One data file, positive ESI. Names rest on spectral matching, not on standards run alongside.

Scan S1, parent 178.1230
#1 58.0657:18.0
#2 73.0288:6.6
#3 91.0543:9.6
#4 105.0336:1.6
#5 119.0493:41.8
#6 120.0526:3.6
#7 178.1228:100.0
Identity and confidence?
The ion is C11H16NO+. Class: Benzene and substituted derivatives. Retention 4.1 min.
Possible structures for C11H16NO [M]+ (probability): 34% (3-formylphenyl)methyl-trimethylazanium, C[N+](C)(C)Cc1cccc(C=O)c1; 27% (2-formylphenyl)methyl-trimethylazanium, C[N+](C)(C)Cc1ccccc1C=O; 16% trimethyl(phenacyl)azanium, C[N+](C)(C)CC(=O)c1ccccc1; 4% (4-formylphenyl)methyl-trimethylazanium, C[N+](C)(C)Cc1ccc(C=O)cc1; 19% none of these
Fragment ions: m/z 178.1228 C11H16NO+ (precursor); m/z 119.0493 C8H7O+ loss of C3H9N; m/z 91.0543 C7H7+ loss of C4H9NO; m/z 58.0657 C3H8N+ loss of C8H8O

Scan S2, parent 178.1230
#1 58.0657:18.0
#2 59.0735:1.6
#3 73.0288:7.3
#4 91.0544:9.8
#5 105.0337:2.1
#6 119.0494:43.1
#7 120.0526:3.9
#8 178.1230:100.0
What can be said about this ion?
The ion is C11H16NO+. Class: Benzene and substituted derivatives. Retention 3.9 min.
Possible structures for C11H16NO [M]+ (probability): 34% (3-formylphenyl)methyl-trimethylazanium, C[N+](C)(C)Cc1cccc(C=O)c1; 27% (2-formylphenyl)methyl-trimethylazanium, C[N+](C)(C)Cc1ccccc1C=O; 16% trimethyl(phenacyl)azanium, C[N+](C)(C)CC(=O)c1ccccc1; 4% (4-formylphenyl)methyl-trimethylazanium, C[N+](C)(C)Cc1ccc(C=O)cc1; 19% none of these
Fragment ions: m/z 178.1230 C11H16NO+ (precursor); m/z 119.0494 C8H7O+ loss of C3H9N; m/z 105.0337 C7H5O+ loss of C4H11N; m/z 91.0544 C7H7+ loss of C4H9NO; m/z 58.0657 C3H8N+ loss of C8H8O

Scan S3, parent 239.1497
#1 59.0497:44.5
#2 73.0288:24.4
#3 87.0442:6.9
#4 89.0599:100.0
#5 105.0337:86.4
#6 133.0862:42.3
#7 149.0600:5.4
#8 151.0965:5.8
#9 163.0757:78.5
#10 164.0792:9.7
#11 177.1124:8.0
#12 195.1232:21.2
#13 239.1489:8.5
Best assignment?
The ion is C10H23O6+. Class: Organooxygen compounds. Possibly formed in the source. Retention 3.8 min.
Fragment ions: m/z 239.1489 C10H23O6+ (precursor); m/z 195.1232 C8H19O5+ loss of C2H4O; m/z 177.1124 C8H17O4+ loss of C2H6O2; m/z 151.0965 C6H15O4+ loss of C4H8O2; m/z 133.0862 C6H13O3+ loss of C4H10O3; m/z 105.0337 C7H5O+ loss of C3H18O5; m/z 89.0599 C4H9O2+ loss of C6H14O4; m/z 87.0442 C4H7O2+ loss of C6H16O4; m/z 73.0288 C3H5O2+ loss of C7H18O4; m/z 59.0497 C3H7O+ loss of C7H16O5

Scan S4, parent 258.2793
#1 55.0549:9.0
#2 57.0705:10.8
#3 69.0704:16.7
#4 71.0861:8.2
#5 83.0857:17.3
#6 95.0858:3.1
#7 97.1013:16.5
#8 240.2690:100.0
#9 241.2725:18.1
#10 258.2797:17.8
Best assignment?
C16H36NO+; most likely C16H35NO as [M+H]+. No structure assigned. Retention 3.3 min.
Possible structures for C16H35NO [M+H]+ (probability): 22% 1-aminohexadecan-2-ol, CCCCCCCCCCCCCCC(O)CN; 3% CCCCCCCCCCCCC(O)CCCN (in silico); 75% none of these
Fragment ions: m/z 258.2797 C16H36NO+ (precursor); m/z 240.2690 C16H34N+ loss of H2O; m/z 97.1013 C7H13+ loss of C9H23NO; m/z 83.0857 C6H11+ loss of C10H25NO; m/z 71.0861 C5H11+ loss of C11H25NO; m/z 69.0704 C5H9+ loss of C11H27NO; m/z 57.0705 C4H9+; m/z 55.0549 C4H7+

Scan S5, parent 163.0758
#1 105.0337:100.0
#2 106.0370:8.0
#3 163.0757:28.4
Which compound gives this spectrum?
The ion is C10H11O2+. Possibly formed in the source. Retention 4.0 min.
Fragment ions: m/z 163.0757 C10H11O2+ (precursor); m/z 105.0337 C7H5O+ loss of C3H6O

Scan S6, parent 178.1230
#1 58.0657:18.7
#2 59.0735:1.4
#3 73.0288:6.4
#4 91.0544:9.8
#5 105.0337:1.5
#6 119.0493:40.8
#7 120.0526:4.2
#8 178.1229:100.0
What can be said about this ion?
The ion is C11H16NO+. Class: Benzene and substituted derivatives. Retention 3.7 min.
Possible structures for C11H16NO [M]+ (probability): 34% (3-formylphenyl)methyl-trimethylazanium, C[N+](C)(C)Cc1cccc(C=O)c1; 27% (2-formylphenyl)methyl-trimethylazanium, C[N+](C)(C)Cc1ccccc1C=O; 16% trimethyl(phenacyl)azanium, C[N+](C)(C)CC(=O)c1ccccc1; 4% (4-formylphenyl)methyl-trimethylazanium, C[N+](C)(C)Cc1ccc(C=O)cc1; 19% none of these
Fragment ions: m/z 178.1229 C11H16NO+ (precursor); m/z 119.0493 C8H7O+ loss of C3H9N; m/z 91.0544 C7H7+ loss of C4H9NO; m/z 58.0657 C3H8N+ loss of C8H8O

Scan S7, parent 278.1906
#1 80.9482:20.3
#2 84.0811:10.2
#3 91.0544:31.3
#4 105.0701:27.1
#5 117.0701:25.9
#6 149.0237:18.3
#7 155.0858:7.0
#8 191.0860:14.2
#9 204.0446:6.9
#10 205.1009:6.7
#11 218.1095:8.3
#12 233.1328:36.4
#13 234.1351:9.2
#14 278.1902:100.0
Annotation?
The ion is C20H24N+. Class: Dibenzocycloheptenes. Retention 3.8 min.
Fragment ions: m/z 278.1902 C20H24N+ (precursor); m/z 233.1328 C18H17+ loss of C2H7N; m/z 218.1095 C17H14+•; m/z 205.1009 C16H13+ loss of C4H11N; m/z 191.0860 C15H11+ loss of C5H13N; m/z 155.0858 C12H11+ loss of C8H13N; m/z 117.0701 C9H9+ loss of C11H15N; m/z 105.0701 C8H9+ loss of C12H15N; m/z 91.0544 C7H7+ loss of C13H17N; m/z 84.0811 C5H10N+ loss of C15H14

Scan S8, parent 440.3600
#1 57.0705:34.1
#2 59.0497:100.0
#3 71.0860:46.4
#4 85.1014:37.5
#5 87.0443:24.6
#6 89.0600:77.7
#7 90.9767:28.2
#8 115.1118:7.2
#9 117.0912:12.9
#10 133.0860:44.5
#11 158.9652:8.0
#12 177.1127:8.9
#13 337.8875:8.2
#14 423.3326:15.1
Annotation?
C22H50NO7+; most likely C22H46O7 as [M+NH4]+. No structure assigned. Retention 4.0 min.
Possible structures for C22H46O7 [M+NH4]+ (probability): 44% CCCCCCCCCCOCCOCCOCCOCCOCCOCCO; 7% CC(C)CCCCCCCOCCOCCOCCOCCOCCOCCO; 49% none of these
Fragment ions: m/z 423.3326 C22H47O7+ loss of NH3; m/z 177.1127 C8H17O4+; m/z 133.0860 C6H13O3+; m/z 117.0912 C6H13O2+; m/z 115.1118 C7H15O+; m/z 89.0600 C4H9O2+; m/z 87.0443 C4H7O2+; m/z 85.1014 C6H13+; m/z 71.0860 C5H11+; m/z 59.0497 C3H7O+; m/z 57.0705 C4H9+

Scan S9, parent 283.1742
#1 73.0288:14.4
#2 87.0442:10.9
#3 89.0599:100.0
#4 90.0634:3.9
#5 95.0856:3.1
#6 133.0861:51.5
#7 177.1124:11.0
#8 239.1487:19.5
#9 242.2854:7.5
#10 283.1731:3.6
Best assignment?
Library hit: Hexaethylene glycol; C12H26O7; [M+H]+; OCCOCCOCCOCCOCCOCCO. (Organic oxygen compounds > Organooxygen compounds). Retention 3.7 min.
Fragment ions: m/z 283.1731 C12H27O7+ (precursor); m/z 239.1487 C10H23O6+ loss of C2H4O; m/z 177.1124 C8H17O4+ loss of C4H10O3; m/z 133.0861 C6H13O3+ loss of C6H14O4; m/z 89.0599 C4H9O2+ loss of C8H18O5; m/z 87.0442 C4H7O2+ loss of C8H20O5

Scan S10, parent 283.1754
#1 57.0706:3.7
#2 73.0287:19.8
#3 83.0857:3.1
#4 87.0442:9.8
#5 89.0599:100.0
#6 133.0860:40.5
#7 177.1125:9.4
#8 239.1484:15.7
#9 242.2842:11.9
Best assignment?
Formula C12H26O7, ion [M+H]+. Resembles Hexaethylene glycol (OCCOCCOCCOCCOCCOCCO) but not peak for peak; possibly an isomer. Compound class: Organooxygen compounds. Retention 3.9 min.
Fragment ions: m/z 239.1484 C10H23O6+ loss of C2H4O; m/z 177.1125 C8H17O4+ loss of C4H10O3; m/z 133.0860 C6H13O3+ loss of C6H14O4; m/z 89.0599 C4H9O2+ loss of C8H18O5; m/z 87.0442 C4H7O2+ loss of C8H20O5

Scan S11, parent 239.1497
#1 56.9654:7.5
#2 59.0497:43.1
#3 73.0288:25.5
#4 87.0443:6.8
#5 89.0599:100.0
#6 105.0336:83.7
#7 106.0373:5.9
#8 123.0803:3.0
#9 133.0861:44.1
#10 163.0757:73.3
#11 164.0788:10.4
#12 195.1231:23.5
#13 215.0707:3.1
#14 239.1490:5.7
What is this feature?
The ion is C10H23O6+. Class: Organooxygen compounds. Possibly formed in the source. Retention 3.7 min.
Fragment ions: m/z 239.1490 C10H23O6+ (precursor); m/z 195.1231 C8H19O5+ loss of C2H4O; m/z 133.0861 C6H13O3+ loss of C4H10O3; m/z 105.0336 C7H5O+ loss of C3H18O5; m/z 89.0599 C4H9O2+ loss of C6H14O4; m/z 87.0443 C4H7O2+ loss of C6H16O4; m/z 73.0288 C3H5O2+ loss of C7H18O4; m/z 59.0497 C3H7O+ loss of C7H16O5

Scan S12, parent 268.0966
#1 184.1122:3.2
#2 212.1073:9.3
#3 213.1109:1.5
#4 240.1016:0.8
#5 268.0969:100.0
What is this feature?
The ion is C16H14NO3+. Class: Coumarins and derivatives. Retention 3.6 min.
Possible structures for C16H15NO4 [M+H-H2O]+ (probability): 30% Coumarin 343, O=C(O)c1cc2cc3c4c(c2oc1=O)CCCN4CCC3; 70% none of these
Fragment ions: m/z 268.0969 C16H14NO3+ (precursor); m/z 240.1016 C15H14NO2+ loss of CO; m/z 212.1073 C14H14NO+ loss of C2O2; m/z 184.1122 C13H14N+ loss of C3O3

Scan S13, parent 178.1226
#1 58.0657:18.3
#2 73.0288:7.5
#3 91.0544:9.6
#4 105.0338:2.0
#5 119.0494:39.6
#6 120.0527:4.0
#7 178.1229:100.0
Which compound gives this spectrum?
The ion is C11H16NO+. Class: Benzene and substituted derivatives. Retention 3.6 min.
Possible structures for C11H16NO [M]+ (probability): 34% (3-formylphenyl)methyl-trimethylazanium, C[N+](C)(C)Cc1cccc(C=O)c1; 27% (2-formylphenyl)methyl-trimethylazanium, C[N+](C)(C)Cc1ccccc1C=O; 16% trimethyl(phenacyl)azanium, C[N+](C)(C)CC(=O)c1ccccc1; 4% (4-formylphenyl)methyl-trimethylazanium, C[N+](C)(C)Cc1ccc(C=O)cc1; 19% none of these
Fragment ions: m/z 178.1229 C11H16NO+ (precursor); m/z 119.0494 C8H7O+ loss of C3H9N; m/z 105.0338 C7H5O+ loss of C4H11N; m/z 91.0544 C7H7+ loss of C4H9NO; m/z 58.0657 C3H8N+ loss of C8H8O

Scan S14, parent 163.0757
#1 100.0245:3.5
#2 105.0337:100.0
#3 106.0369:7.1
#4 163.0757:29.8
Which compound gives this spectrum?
The ion is C10H11O2+. Possibly formed in the source. Retention 3.9 min.
Fragment ions: m/z 163.0757 C10H11O2+ (precursor); m/z 105.0337 C7H5O+ loss of C3H6O

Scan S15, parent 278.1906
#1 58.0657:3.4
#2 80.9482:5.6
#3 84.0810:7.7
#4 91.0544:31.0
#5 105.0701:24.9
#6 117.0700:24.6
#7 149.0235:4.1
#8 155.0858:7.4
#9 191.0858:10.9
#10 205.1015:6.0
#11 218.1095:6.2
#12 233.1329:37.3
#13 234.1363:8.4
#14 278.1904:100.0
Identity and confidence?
The ion is C20H24N+. Class: Dibenzocycloheptenes. Retention 3.3 min.
Fragment ions: m/z 278.1904 C20H24N+ (precursor); m/z 233.1329 C18H17+ loss of C2H7N; m/z 218.1095 C17H14+•; m/z 205.1015 C16H13+ loss of C4H11N; m/z 191.0858 C15H11+ loss of C5H13N; m/z 155.0858 C12H11+ loss of C8H13N; m/z 117.0700 C9H9+ loss of C11H15N; m/z 105.0701 C8H9+ loss of C12H15N; m/z 91.0544 C7H7+ loss of C13H17N; m/z 84.0810 C5H10N+ loss of C15H14; m/z 58.0657 C3H8N+

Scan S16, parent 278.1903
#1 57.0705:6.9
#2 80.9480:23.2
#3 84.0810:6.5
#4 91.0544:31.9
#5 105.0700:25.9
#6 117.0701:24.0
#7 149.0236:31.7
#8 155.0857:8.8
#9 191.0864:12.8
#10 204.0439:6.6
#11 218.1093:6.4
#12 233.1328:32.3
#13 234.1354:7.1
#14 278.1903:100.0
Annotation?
The ion is C20H24N+. Class: Dibenzocycloheptenes. Retention 4.0 min.
Fragment ions: m/z 278.1903 C20H24N+ (precursor); m/z 233.1328 C18H17+ loss of C2H7N; m/z 218.1093 C17H14+•; m/z 191.0864 C15H11+ loss of C5H13N; m/z 155.0857 C12H11+ loss of C8H13N; m/z 117.0701 C9H9+ loss of C11H15N; m/z 105.0700 C8H9+ loss of C12H15N; m/z 91.0544 C7H7+ loss of C13H17N; m/z 84.0810 C5H10N+ loss of C15H14; m/z 57.0705 C4H9+

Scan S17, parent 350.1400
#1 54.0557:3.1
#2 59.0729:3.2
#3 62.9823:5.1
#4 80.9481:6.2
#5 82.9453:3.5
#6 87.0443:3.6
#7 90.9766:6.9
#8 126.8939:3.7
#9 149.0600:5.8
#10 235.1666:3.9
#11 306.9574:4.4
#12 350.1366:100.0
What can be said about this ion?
No annotation. Retention 3.9 min.

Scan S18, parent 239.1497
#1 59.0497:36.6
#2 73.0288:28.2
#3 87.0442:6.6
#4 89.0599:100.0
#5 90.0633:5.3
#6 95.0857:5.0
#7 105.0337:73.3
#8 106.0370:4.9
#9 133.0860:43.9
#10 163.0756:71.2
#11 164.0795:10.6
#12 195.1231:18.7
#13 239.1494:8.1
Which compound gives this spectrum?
The ion is C10H23O6+. Class: Organooxygen compounds. Possibly formed in the source. Retention 4.0 min.
Fragment ions: m/z 239.1494 C10H23O6+ (precursor); m/z 195.1231 C8H19O5+ loss of C2H4O; m/z 133.0860 C6H13O3+ loss of C4H10O3; m/z 105.0337 C7H5O+ loss of C3H18O5; m/z 95.0857 C7H11+ loss of C3H12O6; m/z 89.0599 C4H9O2+ loss of C6H14O4; m/z 87.0442 C4H7O2+ loss of C6H16O4; m/z 73.0288 C3H5O2+ loss of C7H18O4; m/z 59.0497 C3H7O+ loss of C7H16O5

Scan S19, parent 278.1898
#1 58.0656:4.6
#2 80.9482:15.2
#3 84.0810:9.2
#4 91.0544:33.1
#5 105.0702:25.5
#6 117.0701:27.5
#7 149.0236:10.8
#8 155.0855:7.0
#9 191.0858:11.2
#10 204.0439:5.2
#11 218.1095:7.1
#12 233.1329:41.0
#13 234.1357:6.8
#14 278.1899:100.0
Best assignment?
The ion is C20H24N+. Class: Dibenzocycloheptenes. Retention 3.7 min.
Fragment ions: m/z 278.1899 C20H24N+ (precursor); m/z 233.1329 C18H17+ loss of C2H7N; m/z 218.1095 C17H14+•; m/z 191.0858 C15H11+ loss of C5H13N; m/z 155.0855 C12H11+ loss of C8H13N; m/z 117.0701 C9H9+ loss of C11H15N; m/z 105.0702 C8H9+ loss of C12H15N; m/z 91.0544 C7H7+ loss of C13H17N; m/z 84.0810 C5H10N+ loss of C15H14; m/z 58.0656 C3H8N+

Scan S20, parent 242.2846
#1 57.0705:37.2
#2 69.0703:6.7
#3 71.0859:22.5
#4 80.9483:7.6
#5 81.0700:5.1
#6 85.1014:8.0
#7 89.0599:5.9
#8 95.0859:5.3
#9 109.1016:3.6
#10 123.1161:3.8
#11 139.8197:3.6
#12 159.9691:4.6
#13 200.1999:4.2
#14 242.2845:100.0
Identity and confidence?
The ion is C16H36N+. Class: Organonitrogen compounds. Retention 3.9 min.
Fragment ions: m/z 242.2845 C16H36N+ (precursor); m/z 85.1014 C6H13+ loss of C10H23N; m/z 71.0859 C5H11+ loss of C11H25N; m/z 69.0703 C5H9+ loss of C11H27N; m/z 57.0705 C4H9+ loss of C12H27N

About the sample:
Species: Homo sapiens
MS platform: Q Exactive
Study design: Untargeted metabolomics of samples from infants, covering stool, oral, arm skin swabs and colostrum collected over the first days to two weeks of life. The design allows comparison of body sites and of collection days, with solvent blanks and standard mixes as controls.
Sample: run type: standard; method: C18 reverse phase, positive ESI, Q Exactive; extract: ethanol-water (9:1)
Repository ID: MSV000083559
